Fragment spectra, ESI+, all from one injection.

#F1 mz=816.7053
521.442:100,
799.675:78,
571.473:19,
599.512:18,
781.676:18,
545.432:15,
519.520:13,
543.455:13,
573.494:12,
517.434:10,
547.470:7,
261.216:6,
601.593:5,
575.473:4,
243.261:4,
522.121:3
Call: Ion formula C51H94NO6+; adduct and structure open. Class: Glycerolipids. (p = 1.00). RT 1569 s.
Peak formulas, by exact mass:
  m/z 521.442 C32H59NO4+•
  m/z 547.470 C35H63O4+
  m/z 571.473 C37H63O4+
  m/z 601.593 C41H77O2+

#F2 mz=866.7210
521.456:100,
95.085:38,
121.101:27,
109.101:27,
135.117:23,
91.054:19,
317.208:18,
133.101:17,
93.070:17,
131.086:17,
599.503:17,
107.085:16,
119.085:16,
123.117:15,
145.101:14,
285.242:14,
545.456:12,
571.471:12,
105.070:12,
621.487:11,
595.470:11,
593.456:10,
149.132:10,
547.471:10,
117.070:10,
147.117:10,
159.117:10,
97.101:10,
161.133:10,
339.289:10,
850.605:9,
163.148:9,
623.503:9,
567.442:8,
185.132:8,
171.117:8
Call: Likely formula C55H92O6 ([M+NH4]+, ion C55H96NO6+). Class: Glycerolipids. (p = 0.96). RT 1569 s.
Peak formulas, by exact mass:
  m/z 91.054 C7H7+
  m/z 93.070 C7H9+
  m/z 95.085 C7H11+
  m/z 97.101 C7H13+
  m/z 105.070 C8H9+
  m/z 107.085 C8H11+
  m/z 109.101 C8H13+
  m/z 117.070 C9H9+
  m/z 119.085 C9H11+
  m/z 121.101 C9H13+
  m/z 123.117 C9H15+
  m/z 131.086 C10H11+
  m/z 133.101 C10H13+
  m/z 135.117 C10H15+
  m/z 145.101 C11H13+
  m/z 147.117 C11H15+
  m/z 149.132 C11H17+
  m/z 159.117 C12H15+
  m/z 161.133 C12H17+
  m/z 163.148 C12H19+
  m/z 171.117 C13H15+
  m/z 185.132 C14H17+
  m/z 285.242 C17H33O3+
  m/z 339.289 C21H39O3+
  m/z 521.456 C33H61O4+
  m/z 545.456 C35H61O4+
  m/z 547.471 C35H63O4+
  m/z 567.442 C37H59O4+
  m/z 571.471 C37H63O4+
  m/z 593.456 C39H61O4+
  m/z 595.470 C39H63O4+
  m/z 599.503 C39H67O4+
  m/z 621.487 C41H65O4+
  m/z 623.503 C41H67O4+

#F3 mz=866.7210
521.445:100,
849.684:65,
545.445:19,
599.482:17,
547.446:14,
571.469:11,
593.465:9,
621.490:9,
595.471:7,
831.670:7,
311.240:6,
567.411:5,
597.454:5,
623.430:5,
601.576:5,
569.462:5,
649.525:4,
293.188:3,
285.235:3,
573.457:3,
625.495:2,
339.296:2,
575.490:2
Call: Ion formula C55H96NO6+; adduct and structure open. Class: Glycerolipids. (p = 0.98). RT 1569 s.
Peak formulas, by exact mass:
  m/z 521.445 C32H59NO4+•
  m/z 545.445 C34H59NO4+•
  m/z 595.471 C39H63O4+
  m/z 601.576 C37H77O5+
  m/z 621.490 C41H65O4+

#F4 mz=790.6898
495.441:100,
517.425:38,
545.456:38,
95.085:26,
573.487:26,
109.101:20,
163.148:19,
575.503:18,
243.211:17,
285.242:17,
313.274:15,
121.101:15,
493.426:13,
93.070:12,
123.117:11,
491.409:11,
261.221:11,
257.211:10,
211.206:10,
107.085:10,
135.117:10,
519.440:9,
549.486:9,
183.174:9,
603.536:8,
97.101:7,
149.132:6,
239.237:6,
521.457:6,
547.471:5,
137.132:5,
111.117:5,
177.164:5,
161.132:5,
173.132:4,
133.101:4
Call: Lipid: TG 46:3 (C49H88O6, [M+NH4]+). RT 1569 s.
Peak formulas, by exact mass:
  m/z 93.070 C7H9+
  m/z 95.085 C7H11+
  m/z 97.101 C7H13+
  m/z 107.085 C8H11+
  m/z 109.101 C8H13+
  m/z 111.117 C8H15+
  m/z 121.101 C9H13+
  m/z 123.117 C9H15+
  m/z 133.101 C10H13+
  m/z 135.117 C10H15+
  m/z 137.132 C10H17+
  m/z 149.132 C11H17+
  m/z 161.132 C12H17+
  m/z 163.148 C12H19+
  m/z 173.132 C13H17+
  m/z 177.164 C13H21+
  m/z 183.174 C12H23O+
  m/z 211.206 C14H27O+
  m/z 239.237 C16H31O+
  m/z 243.211 C18H27+
  m/z 257.211 C15H29O3+
  m/z 261.221 C18H29O+
  m/z 285.242 C17H33O3+
  m/z 313.274 C19H37O3+
  m/z 491.409 C31H55O4+
  m/z 493.426 C31H57O4+
  m/z 495.441 C31H59O4+
  m/z 517.425 C33H57O4+
  m/z 519.440 C33H59O4+
  m/z 521.457 C33H61O4+
  m/z 545.456 C35H61O4+
  m/z 547.471 C35H63O4+
  m/z 549.486 C35H65O4+
  m/z 573.487 C37H65O4+
  m/z 575.503 C37H67O4+
  m/z 603.536 C39H71O4+

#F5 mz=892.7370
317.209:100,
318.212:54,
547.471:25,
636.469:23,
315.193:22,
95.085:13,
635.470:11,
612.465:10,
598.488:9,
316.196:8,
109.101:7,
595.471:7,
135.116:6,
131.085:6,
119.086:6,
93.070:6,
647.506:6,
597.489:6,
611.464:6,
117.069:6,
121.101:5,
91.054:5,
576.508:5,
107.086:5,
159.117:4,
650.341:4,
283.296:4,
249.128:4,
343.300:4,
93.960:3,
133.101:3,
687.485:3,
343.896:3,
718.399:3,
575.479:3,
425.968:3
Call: Level 3: TG 54:8 | C57H94O6 | [M+NH4]+. Sum composition; the individual chains are not resolved. RT 1572 s.
Peak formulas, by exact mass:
  m/z 91.054 C7H7+
  m/z 93.070 C7H9+
  m/z 95.085 C7H11+
  m/z 107.086 C8H11+
  m/z 109.101 C8H13+
  m/z 119.086 C9H11+
  m/z 121.101 C9H13+
  m/z 131.085 C10H11+
  m/z 159.117 C12H15+
  m/z 547.471 C35H63O4+
  m/z 595.471 C39H63O4+
  m/z 597.489 C39H65O4+

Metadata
Species: Homo sapiens
Study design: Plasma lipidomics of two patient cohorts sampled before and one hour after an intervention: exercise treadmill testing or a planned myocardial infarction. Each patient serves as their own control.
Sample: material: plasma; method: LC-MS positive mode, Orbitrap Velos, CSH column; extract: modified Folch chloroform/methanol
Data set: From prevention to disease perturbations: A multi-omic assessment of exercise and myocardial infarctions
